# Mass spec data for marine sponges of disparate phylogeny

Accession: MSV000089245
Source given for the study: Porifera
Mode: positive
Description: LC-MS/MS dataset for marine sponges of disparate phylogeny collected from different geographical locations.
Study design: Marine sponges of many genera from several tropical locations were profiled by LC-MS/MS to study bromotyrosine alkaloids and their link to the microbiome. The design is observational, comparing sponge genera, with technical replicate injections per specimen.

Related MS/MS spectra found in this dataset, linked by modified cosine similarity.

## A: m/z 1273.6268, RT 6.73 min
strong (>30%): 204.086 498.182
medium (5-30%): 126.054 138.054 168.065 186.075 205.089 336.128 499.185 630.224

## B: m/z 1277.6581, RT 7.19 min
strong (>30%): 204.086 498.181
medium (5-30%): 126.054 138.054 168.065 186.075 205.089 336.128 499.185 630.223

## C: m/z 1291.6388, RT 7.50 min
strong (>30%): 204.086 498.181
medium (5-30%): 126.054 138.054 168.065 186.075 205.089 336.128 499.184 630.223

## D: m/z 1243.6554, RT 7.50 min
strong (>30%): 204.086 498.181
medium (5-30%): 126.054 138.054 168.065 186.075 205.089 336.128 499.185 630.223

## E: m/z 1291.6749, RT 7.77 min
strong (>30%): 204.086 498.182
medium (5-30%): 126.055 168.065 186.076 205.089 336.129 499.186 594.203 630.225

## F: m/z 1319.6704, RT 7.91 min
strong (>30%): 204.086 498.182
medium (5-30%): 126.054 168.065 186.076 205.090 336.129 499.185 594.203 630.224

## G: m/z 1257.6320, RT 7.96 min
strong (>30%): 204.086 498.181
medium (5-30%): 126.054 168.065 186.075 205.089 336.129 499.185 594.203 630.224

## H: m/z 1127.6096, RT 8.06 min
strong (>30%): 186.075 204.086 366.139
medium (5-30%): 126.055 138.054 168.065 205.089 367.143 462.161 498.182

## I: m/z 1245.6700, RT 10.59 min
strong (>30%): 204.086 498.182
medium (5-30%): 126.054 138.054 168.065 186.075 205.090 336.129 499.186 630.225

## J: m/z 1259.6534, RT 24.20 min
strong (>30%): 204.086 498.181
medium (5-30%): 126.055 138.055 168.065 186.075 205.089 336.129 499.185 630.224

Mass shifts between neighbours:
G to B: +20.026, +H4O
G to F: +62.038, +C2H6O2
G to E: +34.043, +CH6O
G to A: +15.995, +O
J to B: +18.005, +H2O
D to B: +34.003, +H2O2
B to C: +13.981, +O -H2
I to J: +13.983, +O -H2
H to J: +132.044, +C5H8O4

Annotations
G: [M+H]+, C61H96N2O25, CC(=O)NC1C(OC2COC(OC3CCC4(C)C5=CCC6(C)C(CCC6C(C)CC(=O)C=C(C)C)C5=CCC4C3(C)C)C(OC3OC(COC4OCC(O)C(O)C4OC4OC(CO)C(O)C(O)C4O)C(O)C(O)C3NC(C)=O)C2O)OC(CO)C(O)C1O, Sarasinoside B2/B3 [level 2] Isomers are not excluded.
B: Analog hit: Sarasinoside M2 | CC(=O)NC1C(OC2COC(OC3CCC4(C)C5=CCC6(C)C(=C(CCC4C3(C)C)O5)CCC6C(C)CC(=O)C=C(C)C)C(OC3OC(COC4OCC(O)C(O)C4OC4OC(CO)C(O)C(O)C4O)C(O)C(O)C3NC(C)=O)C2O)OC(CO)C(O)C1O | [M+H]+ | delta +4.0313 | +H4. (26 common, 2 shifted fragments) That gives C61H100N2O26 ([M+H]+). Most simply four more hydrogens, position undetermined.
F: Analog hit: Sarasinoside G | CC(=O)NC1C(OC2COC(OC3CCC4(C)C5=CCC6(C)C(C(C)CC(=O)C=C(C)C)CCC6(C)C5CCC4C3(C)C)C(OC3OC(COC4OCC(O)C(O)C4OC4OC(CO)C(O)C(O)C4O)C(O)C(O)C3NC(C)=O)C2O)OC(CO)C(O)C1O | [M+H]+ | delta +46.0055 | +CH2O2. 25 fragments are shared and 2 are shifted. That gives C63H102N2O27 ([M+H]+).
E: Level 3: related to the [M+H]+ ion of Sarasinoside G, CC(=O)NC1C(OC2COC(OC3CCC4(C)C5=CCC6(C)C(C(C)CC(=O)C=C(C)C)CCC6(C)C5CCC4C3(C)C)C(OC3OC(COC4OCC(O)C(O)C4OC4OC(CO)C(O)C(O)C4O)C(O)C(O)C3NC(C)=O)C2O)OC(CO)C(O)C1O, with +H2O (+18.0106 Da). (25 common, 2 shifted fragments) That gives C62H103N2O26+. Most simply water added: a hydrated form, or a less dehydrated ion of the same compound, position undetermined.
A: Ion formula C61H97N2O26+; adduct and structure open. Class: Organooxygen compounds.
J: [M+H]+, C61H98N2O25, CC(=O)NC1C(OC2COC(OC3CCC4(C)C5=C(CCC4C3(C)C)C3CCC(C(C)CC(=O)C=C(C)C)C3(C)CC5)C(OC3OC(COC4OCC(O)C(O)C4OC4OC(CO)C(O)C(O)C4O)C(O)C(O)C3NC(C)=O)C2O)OC(CO)C(O)C1O, Sarasinoside B1 [level 2] Regioisomers cannot be ruled out by MS2. (Organooxygen compounds)
D: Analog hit: Sarasinoside G | CC(=O)NC1C(OC2COC(OC3CCC4(C)C5=CCC6(C)C(C(C)CC(=O)C=C(C)C)CCC6(C)C5CCC4C3(C)C)C(OC3OC(COC4OCC(O)C(O)C4OC4OC(CO)C(O)C(O)C4O)C(O)C(O)C3NC(C)=O)C2O)OC(CO)C(O)C1O | [M+H]+ | delta -30.0106 | -CH2O. (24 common, 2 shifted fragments) Formula C61H98N2O24, [M+H]+.
C: Ion formula C61H99N2O27+; adduct and structure open.
I: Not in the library, but it fragments like Sarasinoside G (CC(=O)NC1C(OC2COC(OC3CCC4(C)C5=CCC6(C)C(C(C)CC(=O)C=C(C)C)CCC6(C)C5CCC4C3(C)C)C(OC3OC(COC4OCC(O)C(O)C4OC4OC(CO)C(O)C(O)C4O)C(O)C(O)C3NC(C)=O)C2O)OC(CO)C(O)C1O) offset by -27.9949 = -CO. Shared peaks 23, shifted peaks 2. So [M+H]+ of C61H100N2O24.
H: Level 3: related to the [M]+ ion of Sarasinoside C1, CC(=O)NC1C(OC2C(OC3CCC4(C)C5=C(CCC4C3(C)C)C3CCC(C(C)CC(=O)C=C(C)C)C3(C)CC5)OCC(OC3OC(CO)C(O)C(O)C3[NH2+]C(C)=O)C2O)OC(COC2OCC(O)C(O)C2O)C(O)C1O, with +CH2O (+30.0106 Da). 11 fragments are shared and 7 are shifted. That gives C56H91N2O21+.
